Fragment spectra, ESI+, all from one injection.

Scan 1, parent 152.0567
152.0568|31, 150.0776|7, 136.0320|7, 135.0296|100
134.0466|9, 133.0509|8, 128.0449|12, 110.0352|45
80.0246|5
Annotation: Composition C5H6N5O+; not identified further. Class: Imidazopyrimidines. (p = 1.00). RT 0.3 min.
Assigned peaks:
  m/z 80.0246 C3H2N3+ (loss of C2H4N2O)
  m/z 110.0352 C4H4N3O+ (loss of CH2N2)
  m/z 134.0466 C5H4N5+ (loss of H2O)
  m/z 135.0296 C5H3N4O+ (loss of NH3)
  m/z 152.0568 C5H6N5O+ precursor

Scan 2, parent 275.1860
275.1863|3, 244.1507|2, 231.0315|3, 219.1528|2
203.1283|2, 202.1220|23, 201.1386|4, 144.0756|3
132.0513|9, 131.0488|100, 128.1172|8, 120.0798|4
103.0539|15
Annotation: C15H23N4O+; most likely C15H22N4O as [M+H]+. No structure assigned. (p = 0.94). RT 3.3 min.
Assigned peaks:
  m/z 103.0539 C8H7+ (loss of C7H16N4O)
  m/z 128.1172 C6H14N3+ (loss of C9H9NO)
  m/z 131.0488 C9H7O+ (loss of C6H16N4)
  m/z 202.1220 C13H16NO+ (loss of C2H7N3)
  m/z 275.1863 C15H23N4O+ precursor
Candidates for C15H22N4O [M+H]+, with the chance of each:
  CNC(=N)NCCCCNC(=O)C=Cc1ccccc1 (in silico): 22%
  other: 78%

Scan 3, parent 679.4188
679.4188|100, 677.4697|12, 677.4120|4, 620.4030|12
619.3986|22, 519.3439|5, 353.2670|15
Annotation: C39H60NaO8+; most likely C39H60O8 as [M+Na]+. No structure assigned. (p = 0.93). RT 8.4 min.
Assigned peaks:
  m/z 519.3439 C32H48NaO4+ (loss of C7H12O4)
  m/z 620.4030 C37H57NaO6+•

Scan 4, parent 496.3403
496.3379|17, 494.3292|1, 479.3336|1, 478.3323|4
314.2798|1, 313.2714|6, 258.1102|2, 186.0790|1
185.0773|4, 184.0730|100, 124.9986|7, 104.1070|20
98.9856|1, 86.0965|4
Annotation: Fragments are those of a lysophosphatidylcholine. Mass fits LPC 16:0, C24H50NO7P, as [M+H]+. RT 7.0 min.
Assigned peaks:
  m/z 86.0965 C5H12N+
  m/z 104.1070 C5H14NO+
  m/z 184.0730 C5H15NO4P+
  m/z 496.3379 C24H51NO7P+ precursor

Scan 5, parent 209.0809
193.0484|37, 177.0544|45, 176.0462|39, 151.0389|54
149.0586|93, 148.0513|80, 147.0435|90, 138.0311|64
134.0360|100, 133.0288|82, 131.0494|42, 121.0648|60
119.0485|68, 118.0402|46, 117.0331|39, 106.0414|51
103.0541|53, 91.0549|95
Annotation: Composition C11H13O4+; not identified further. (p = 1.00). RT 3.9 min.
Assigned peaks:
  m/z 91.0549 C7H7+ (loss of C4H6O4)
  m/z 103.0541 C8H7+ (loss of C3H6O4)
  m/z 106.0414 C7H6O+•
  m/z 117.0331 C8H5O+ (loss of C3H8O3)
  m/z 118.0402 C8H6O+•
  m/z 119.0485 C8H7O+ (loss of C3H6O3)
  m/z 121.0648 C8H9O+ (loss of C3H4O3)
  m/z 131.0494 C9H7O+ (loss of C2H6O3)
  m/z 133.0288 C8H5O2+ (loss of C3H8O2)
  m/z 134.0360 C8H6O2+•
  m/z 138.0311 C7H6O3+•
  m/z 147.0435 C9H7O2+ (loss of C2H6O2)
  m/z 148.0513 C9H8O2+•
  m/z 149.0586 C9H9O2+ (loss of C2H4O2)
  m/z 151.0389 C8H7O3+ (loss of C3H6O)
  m/z 176.0462 C10H8O3+•
  m/z 177.0544 C10H9O3+ (loss of CH4O)
  m/z 193.0484 C10H9O4+ (loss of CH4)
Candidates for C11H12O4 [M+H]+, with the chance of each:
  Sinapaldehyde, COc1cc(C=CC=O)cc(OC)c1O: 15%
  other: 85%

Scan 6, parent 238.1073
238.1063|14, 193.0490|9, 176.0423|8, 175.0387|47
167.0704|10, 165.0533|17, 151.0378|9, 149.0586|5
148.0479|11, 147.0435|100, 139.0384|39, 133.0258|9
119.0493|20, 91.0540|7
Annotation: Composition C12H16NO4+; not identified further. (p = 0.99). RT 2.8 min.
Assigned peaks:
  m/z 91.0540 C7H7+ (loss of C5H9NO4)
  m/z 119.0493 C8H7O+ (loss of C4H9NO3)
  m/z 139.0384 C7H7O3+ (loss of C5H9NO)
  m/z 147.0435 C9H7O2+ (loss of C3H9NO2)
  m/z 149.0586 C9H9O2+ (loss of C3H7NO2)
  m/z 151.0378 C8H7O3+ (loss of C4H9NO)
  m/z 167.0704 C9H11O3+ (loss of C3H5NO)
  m/z 175.0387 C10H7O3+ (loss of C2H9NO)
  m/z 193.0490 C10H9O4+ (loss of C2H7N)
  m/z 238.1063 C12H16NO4+ precursor

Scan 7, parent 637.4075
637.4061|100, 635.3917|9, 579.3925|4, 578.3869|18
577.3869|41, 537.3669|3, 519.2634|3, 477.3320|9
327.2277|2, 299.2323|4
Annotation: C37H58NaO7+; most likely C37H58O7 as [M+Na]+. No structure assigned. (p = 0.91). RT 8.2 min.
Assigned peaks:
  m/z 327.2277 C20H32NaO2+
  m/z 477.3320 C30H46NaO3+ (loss of C7H12O4)
  m/z 637.4061 C37H58NaO7+ precursor

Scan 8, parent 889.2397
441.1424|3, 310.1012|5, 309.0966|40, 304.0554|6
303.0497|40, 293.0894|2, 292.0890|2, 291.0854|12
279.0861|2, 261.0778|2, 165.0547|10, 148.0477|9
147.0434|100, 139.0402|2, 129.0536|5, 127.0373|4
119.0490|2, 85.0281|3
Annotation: Neutral formula C41H44O22 ([M+H]+); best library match camelliquercetiside C, SMILES CC1OC(OCC2OC(Oc3c(-c4ccc(O)c(O)c4)oc4cc(O)cc(O)c4c3=O)C(OC(=O)C=Cc3ccc(O)cc3)C(OC3OCC(O)C(O)C3O)C2O)C(O)C(O)C1O. Isomers are not excluded. Class: Phenylpropanoids and polyketides > Flavonoids. RT 4.5 min.
Assigned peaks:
  m/z 119.0490 C8H7O+
  m/z 129.0536 C6H9O3+
  m/z 147.0434 C9H7O2+
  m/z 165.0547 C9H9O3+
  m/z 279.0861 C14H15O6+
  m/z 291.0854 C15H15O6+
  m/z 303.0497 C15H11O7+
  m/z 309.0966 C15H17O7+

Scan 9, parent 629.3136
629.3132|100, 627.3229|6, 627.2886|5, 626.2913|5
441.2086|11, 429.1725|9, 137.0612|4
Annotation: Unassigned. RT 5.2 min.

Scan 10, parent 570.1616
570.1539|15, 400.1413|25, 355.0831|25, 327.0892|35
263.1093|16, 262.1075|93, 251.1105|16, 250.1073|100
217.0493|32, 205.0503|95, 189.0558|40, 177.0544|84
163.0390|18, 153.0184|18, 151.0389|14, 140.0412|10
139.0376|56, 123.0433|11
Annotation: Putatively Purines V-VIII gallate (C28H27NO12, [M+H]+): CCN1C(=O)CCC1c1c(O)cc(O)c2c1OC(c1cc(O)c(O)c(O)c1)C(OC(=O)c1cc(O)c(O)c(O)c1)C2. RT 3.8 min.
Assigned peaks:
  m/z 151.0389 C8H7O3+
  m/z 153.0184 C7H5O4+
  m/z 163.0390 C9H7O3+
  m/z 177.0544 C10H9O3+
  m/z 217.0493 C12H9O4+
  m/z 250.1073 C13H16NO4+
  m/z 262.1075 C14H16NO4+
  m/z 327.0892 C21H13NO3+•
  m/z 355.0831 C22H13NO4+•
  m/z 570.1539 C28H28NO12+ precursor

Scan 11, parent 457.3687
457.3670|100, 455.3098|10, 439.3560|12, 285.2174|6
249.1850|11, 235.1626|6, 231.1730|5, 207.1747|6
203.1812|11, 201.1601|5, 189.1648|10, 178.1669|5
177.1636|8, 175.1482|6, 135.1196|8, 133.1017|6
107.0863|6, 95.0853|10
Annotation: Composition C30H49O3+; not identified further. Class: Prenol lipids. (p = 1.00). RT 7.4 min.
Assigned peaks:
  m/z 95.0853 C7H11+
  m/z 107.0863 C8H11+
  m/z 133.1017 C10H13+
  m/z 175.1482 C13H19+
  m/z 177.1636 C13H21+
  m/z 207.1747 C14H23O+
  m/z 231.1730 C16H23O+
  m/z 249.1850 C16H25O2+
  m/z 439.3560 C30H47O2+ (loss of H2O)
  m/z 457.3670 C30H49O3+ precursor
Candidates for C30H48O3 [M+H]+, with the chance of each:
  Katonic acid, CC1(C(=O)O)CCC2(C)CCC3(C)C(=CCC4C5(C)CCC(O)C(C)(C)C5CCC43C)C2C1: 9%
  COC(=O)C12CCC(C)C(C)C1C1=CCC3C4(C)CCC(O)C(C)C4CCC3(C)C1(C)CC2: 7%
  Betulinic Acid, C=C(C)C1CCC2(C(=O)O)CCC3(C)C(CCC4C5(C)CCC(O)C(C)(C)C5CCC43C)C12: 5%
  CC1CCC2(C(=O)O)CCC3(C)C(=CCC4C5(C)CCC(C)(O)C(C)C5CCC43C)C2C1C: 4%
  Maprounic acid b805169k075, CC1CCC2(C)CCC3(C)C(=CCC4C5(C)CCC(O)C(C)(C)C5CCC43C)C2C1C(=O)O: 4%
  other: 71%

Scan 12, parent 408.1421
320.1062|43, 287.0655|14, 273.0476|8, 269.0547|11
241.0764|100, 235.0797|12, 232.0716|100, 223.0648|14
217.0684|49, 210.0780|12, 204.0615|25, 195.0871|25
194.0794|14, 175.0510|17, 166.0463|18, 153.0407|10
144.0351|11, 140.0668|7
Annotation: No confident match or formula. RT 2.1 min.

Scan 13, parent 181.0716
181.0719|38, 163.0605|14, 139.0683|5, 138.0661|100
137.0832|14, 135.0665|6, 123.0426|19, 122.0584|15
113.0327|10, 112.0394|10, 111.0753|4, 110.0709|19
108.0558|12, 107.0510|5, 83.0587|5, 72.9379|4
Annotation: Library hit: Theobromine; C7H8N4O2; [M+H]+; Cn1cnc2c1c(=O)[nH]c(=O)n2C. (Imidazopyrimidines). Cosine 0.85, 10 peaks. RT 0.6 min.
Assigned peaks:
  m/z 108.0558 C5H6N3+ (loss of C2H3NO2)
  m/z 110.0709 C5H8N3+ (loss of C2HNO2)
  m/z 122.0584 C5H6N4+•
  m/z 135.0665 C6H7N4+ (loss of CH2O2)
  m/z 138.0661 C6H8N3O+ (loss of HNCO)
  m/z 163.0605 C7H7N4O+ (loss of H2O)
  m/z 181.0719 C7H9N4O2+ precursor

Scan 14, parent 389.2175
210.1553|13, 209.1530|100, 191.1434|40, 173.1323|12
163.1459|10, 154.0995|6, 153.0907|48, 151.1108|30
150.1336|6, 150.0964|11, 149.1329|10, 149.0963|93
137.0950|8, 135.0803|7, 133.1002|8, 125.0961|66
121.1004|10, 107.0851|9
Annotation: C19H33O8+; most likely C19H32O8 as [M+H]+. No structure assigned. Class: Fatty Acyls. (p = 0.99). RT 3.2 min.
Assigned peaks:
  m/z 107.0851 C8H11+
  m/z 121.1004 C9H13+
  m/z 125.0961 C8H13O+
  m/z 133.1002 C10H13+
  m/z 135.0803 C9H11O+
  m/z 137.0950 C9H13O+
  m/z 149.0963 C10H13O+
  m/z 149.1329 C11H17+
  m/z 151.1108 C10H15O+
  m/z 153.0907 C9H13O2+
  m/z 173.1323 C13H17+
  m/z 191.1434 C13H19O+ (loss of C6H14O7)
  m/z 209.1530 C13H21O2+ (loss of C6H12O6)

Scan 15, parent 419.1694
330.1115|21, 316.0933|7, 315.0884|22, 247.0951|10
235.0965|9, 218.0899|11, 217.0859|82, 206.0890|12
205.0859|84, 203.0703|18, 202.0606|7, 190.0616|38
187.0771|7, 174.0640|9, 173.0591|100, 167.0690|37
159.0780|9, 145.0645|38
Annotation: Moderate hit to syringaresinol, COc1cc(C2OCC3C(c4cc(OC)c(O)c(OC)c4)OCC23)cc(OC)c1O; C22H26O8 as [M+H]+. The formula is firmer than the structure. Compound class: Furanoid lignans. RT 4.7 min.
Assigned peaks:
  m/z 145.0645 C10H9O+
  m/z 173.0591 C11H9O2+
  m/z 190.0616 C11H10O3+•
  m/z 203.0703 C12H11O3+
  m/z 205.0859 C12H13O3+
  m/z 217.0859 C13H13O3+
  m/z 235.0965 C13H15O4+ (loss of C9H12O4)

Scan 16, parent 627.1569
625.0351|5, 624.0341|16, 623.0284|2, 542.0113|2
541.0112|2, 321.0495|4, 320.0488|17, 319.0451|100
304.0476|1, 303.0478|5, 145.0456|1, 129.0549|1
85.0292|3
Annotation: Composition C27H31O17+; not identified further. Class: Flavonoids. (p = 1.00). RT 3.5 min.
Assigned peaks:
  m/z 319.0451 C15H11O8+

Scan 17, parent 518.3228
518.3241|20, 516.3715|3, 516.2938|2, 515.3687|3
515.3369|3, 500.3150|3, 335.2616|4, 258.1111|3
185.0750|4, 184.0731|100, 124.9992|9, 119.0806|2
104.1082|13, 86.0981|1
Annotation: LPC 18:3, C26H48NO7P, [M+H]+; lysophosphatidylcholine by its class-specific fragments. RT 6.5 min.
Assigned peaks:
  m/z 124.9992 C2H6O4P+
  m/z 184.0731 C5H15NO4P+
  m/z 518.3241 C26H49NO7P+ precursor

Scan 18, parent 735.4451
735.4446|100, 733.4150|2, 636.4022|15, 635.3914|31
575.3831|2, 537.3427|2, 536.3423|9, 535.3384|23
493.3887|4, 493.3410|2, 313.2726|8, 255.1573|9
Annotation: C42H64NaO9+; most likely C42H64O9 as [M+Na]+. No structure assigned. (p = 0.92). RT 8.1 min.
Assigned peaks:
  m/z 255.1573 C12H24NaO4+
  m/z 313.2726 C19H37O3+
  m/z 493.3887 C30H53O5+
  m/z 535.3384 C32H48NaO5+
  m/z 636.4022 C39H56O7+•
  m/z 735.4446 C42H64NaO9+ precursor
Candidates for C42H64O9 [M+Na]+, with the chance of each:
  C=CCCC(=O)OCC1(C)C(O)CCC2(C)C1CCC1(C)C2CC=C2C3CC(C)(C)C(OC(C)=O)C(O)C3(COC(=O)CCC=C)C(O)CC21C: 21%
  CC=C(C)C(=O)OC1C(OC(=O)C(C)=CC)C2(CO)C(CC1(C)C)C1=CCC3C4(C)CCC(O)C(C)(C)C4CCC3(C)C1(C)C(O)C2OC(C)=O: 10%
  other: 69%

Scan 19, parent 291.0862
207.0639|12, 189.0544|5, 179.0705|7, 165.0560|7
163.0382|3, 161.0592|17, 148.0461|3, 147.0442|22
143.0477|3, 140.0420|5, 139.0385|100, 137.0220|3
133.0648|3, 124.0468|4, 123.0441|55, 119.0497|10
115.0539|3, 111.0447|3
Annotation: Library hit: epicatechin; C15H14O6; [M+H]+; Oc1cc(O)c2c(c1)OC(c1ccc(O)c(O)c1)C(O)C2. Ambiguous: 3`,4,4`,5,7-Pentahydroxyflavan (Oc1cc(O)c2c(c1)OC(c1ccc(O)c(O)c1)CC2O) fits too. (Flavonoids). RT 3.0 min.
Assigned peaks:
  m/z 111.0447 C6H7O2+ (loss of C9H8O4)
  m/z 115.0539 C9H7+ (loss of C6H8O6)
  m/z 119.0497 C8H7O+ (loss of C7H8O5)
  m/z 123.0441 C7H7O2+ (loss of C8H8O4)
  m/z 133.0648 C9H9O+ (loss of C6H6O5)
  m/z 139.0385 C7H7O3+ (loss of C8H8O3)
  m/z 147.0442 C9H7O2+ (loss of C6H8O4)
  m/z 161.0592 C10H9O2+ (loss of C5H6O4)
  m/z 163.0382 C9H7O3+ (loss of C6H8O3)
  m/z 179.0705 C10H11O3+ (loss of C5H4O3)
  m/z 189.0544 C11H9O3+ (loss of C4H6O3)

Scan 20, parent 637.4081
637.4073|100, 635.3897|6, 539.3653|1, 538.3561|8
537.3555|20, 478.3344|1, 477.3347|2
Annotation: C37H58NaO7+; most likely C37H58O7 as [M+Na]+. No structure assigned. (p = 0.98). RT 8.3 min.
Candidates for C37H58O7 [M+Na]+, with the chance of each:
  CC=C(C)C(=O)OC1CC(C)(C)CC2C3=CCC4C5(C)CCC(O)C(C)(C)C5CCC4(C)C3(C)C(O)C(O)C12COC(C)=O: 11%
  CC=C(C)C(=O)OC1C(O)C2(COC(C)=O)C(O)CC3(C)C(=CCC4C5(C)CCC(O)C(C)(C)C5CCC43C)C2CC1(C)C: 6%
  CC=C(C)C(=O)OC1CC(C)(C)CC2C3=CCC4C5(C)CCC(O)C(C)(C)C5CCC4(C)C3(C)C(O)C(OC(C)=O)C12CO: 5%
  CC=C(C)C(=O)OC1CC(C)(C)CC2C3=CCC4C5(C)CCC(O)C(C)(C)C5CCC4(C)C3(C)C(OC(C)=O)C(O)C12CO: 5%
  other: 73%

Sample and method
Organism or sample type: Camellia sinensis
Instrument: maXis
Strain: Oolong tea
Method: C18 RP-UHPLC, maXis Impact HD, ESI positive
Treatment: no brewing (dry leaves)
Brand: Prince of Peace
Extract: ethanol-water (19:1)
Material: dry tea leaves
Project: Sytem wide MS class 2018 Food group 5 tea
Accession: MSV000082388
